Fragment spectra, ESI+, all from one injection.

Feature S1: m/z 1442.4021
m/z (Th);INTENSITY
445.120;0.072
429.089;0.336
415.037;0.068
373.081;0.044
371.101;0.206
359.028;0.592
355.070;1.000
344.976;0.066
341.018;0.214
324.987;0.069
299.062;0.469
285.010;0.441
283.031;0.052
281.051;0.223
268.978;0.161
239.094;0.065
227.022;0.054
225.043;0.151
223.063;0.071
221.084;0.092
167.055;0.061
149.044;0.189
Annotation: Unknown. tR 13.4 min.

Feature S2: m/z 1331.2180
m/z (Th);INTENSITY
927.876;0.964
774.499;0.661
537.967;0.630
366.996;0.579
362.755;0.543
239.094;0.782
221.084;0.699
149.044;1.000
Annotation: Not annotated. tR 13.6 min.

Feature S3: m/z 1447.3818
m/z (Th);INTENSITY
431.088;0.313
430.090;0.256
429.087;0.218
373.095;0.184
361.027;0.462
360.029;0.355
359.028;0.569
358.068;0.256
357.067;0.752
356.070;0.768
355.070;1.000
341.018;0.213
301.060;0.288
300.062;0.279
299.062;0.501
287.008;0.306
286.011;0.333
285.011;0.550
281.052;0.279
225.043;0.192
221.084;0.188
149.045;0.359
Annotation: Unassigned. tR 13.3 min.

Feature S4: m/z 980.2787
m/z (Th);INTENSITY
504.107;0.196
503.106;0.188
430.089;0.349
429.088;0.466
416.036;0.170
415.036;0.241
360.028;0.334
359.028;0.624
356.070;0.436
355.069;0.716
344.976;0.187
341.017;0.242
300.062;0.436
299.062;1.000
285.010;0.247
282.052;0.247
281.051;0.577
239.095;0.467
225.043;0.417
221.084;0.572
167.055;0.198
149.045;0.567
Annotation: Not annotated. tR 13.6 min.

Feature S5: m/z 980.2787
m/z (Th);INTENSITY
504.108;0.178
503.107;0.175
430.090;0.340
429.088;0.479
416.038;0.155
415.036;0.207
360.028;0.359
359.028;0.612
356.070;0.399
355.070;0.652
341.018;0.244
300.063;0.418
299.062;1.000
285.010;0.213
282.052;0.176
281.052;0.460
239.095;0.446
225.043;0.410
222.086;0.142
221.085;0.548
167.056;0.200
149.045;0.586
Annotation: No annotation. tR 13.5 min.

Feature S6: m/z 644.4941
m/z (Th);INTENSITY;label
644.495;0.024;C32H70NO11+ precursor
459.280;0.260;C20H43O11+
415.254;0.030;
371.228;0.023;
221.138;0.032;
177.112;0.143;C8H17O4+
133.086;0.637;C6H13O3+
131.070;0.025;
89.059;1.000;C4H9O2+
87.044;0.072;C4H7O2+
Annotation: Ion C32H70NO11+, likely [M+NH4]+ of C32H66O11; structure open. Confidence 0.90. tR 13.7 min.
Chance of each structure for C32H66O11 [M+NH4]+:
CCCCCCCCCCCCOCCOCCOCCOCCOCCOCCOCCOCCOCCOCCO, p=0.37
CC(C)CC(C)CC(CC(C)C)OCCOCCOCCOCCOCCOCCOCCOCCOCCOCCO, p=0.06
CCCCCCCCCCC(C)OCCOCCOCCOCCOCCOCCOCCOCCOCCOCCO (in silico), p=0.04
other, p=0.53

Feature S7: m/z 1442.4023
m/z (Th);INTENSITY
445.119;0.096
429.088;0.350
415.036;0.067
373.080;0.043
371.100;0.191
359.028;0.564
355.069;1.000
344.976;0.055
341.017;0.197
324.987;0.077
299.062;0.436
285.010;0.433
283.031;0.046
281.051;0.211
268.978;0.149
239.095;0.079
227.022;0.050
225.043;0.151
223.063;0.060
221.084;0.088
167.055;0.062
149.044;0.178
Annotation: Not annotated. tR 13.1 min.

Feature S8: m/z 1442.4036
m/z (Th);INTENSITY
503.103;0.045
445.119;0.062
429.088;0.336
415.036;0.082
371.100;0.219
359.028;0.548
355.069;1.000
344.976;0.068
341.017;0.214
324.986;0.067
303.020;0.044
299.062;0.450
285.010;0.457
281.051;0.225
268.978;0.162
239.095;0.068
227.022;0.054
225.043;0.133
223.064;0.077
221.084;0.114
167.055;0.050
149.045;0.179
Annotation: No annotation. tR 13.5 min.

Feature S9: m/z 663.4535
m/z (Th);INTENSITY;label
663.457;0.141;C42H64O4P+ precursor
607.391;0.284;C38H56O4P+ (loss of C4H8)
551.328;0.489;C34H48O4P+
495.265;1.000;C30H40O4P+
439.203;0.460;C26H32O4P+
383.140;0.183;C22H24O4P+
327.078;0.044;
Annotation: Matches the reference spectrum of Tris(2,4-di-tert-butylphenyl)phosphate. Formula C42H63O4P, ion [M+H]+, structure CC(C)(C)c1ccc(OP(=O)(Oc2ccc(C(C)(C)C)cc2C(C)(C)C)Oc2ccc(C(C)(C)C)cc2C(C)(C)C)c(C(C)(C)C)c1. tR 13.2 min.

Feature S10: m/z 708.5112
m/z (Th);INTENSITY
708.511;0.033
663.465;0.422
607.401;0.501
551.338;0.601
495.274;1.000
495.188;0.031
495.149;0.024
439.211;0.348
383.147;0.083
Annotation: Not annotated. tR 13.2 min.

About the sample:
Source: Amycolatopsis japonicum
MS platform: Orbitrap ID-X
Preparation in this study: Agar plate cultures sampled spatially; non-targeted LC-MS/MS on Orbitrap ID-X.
Genotype: EDDS gene deletion mutant
Setting: agar plate
Study: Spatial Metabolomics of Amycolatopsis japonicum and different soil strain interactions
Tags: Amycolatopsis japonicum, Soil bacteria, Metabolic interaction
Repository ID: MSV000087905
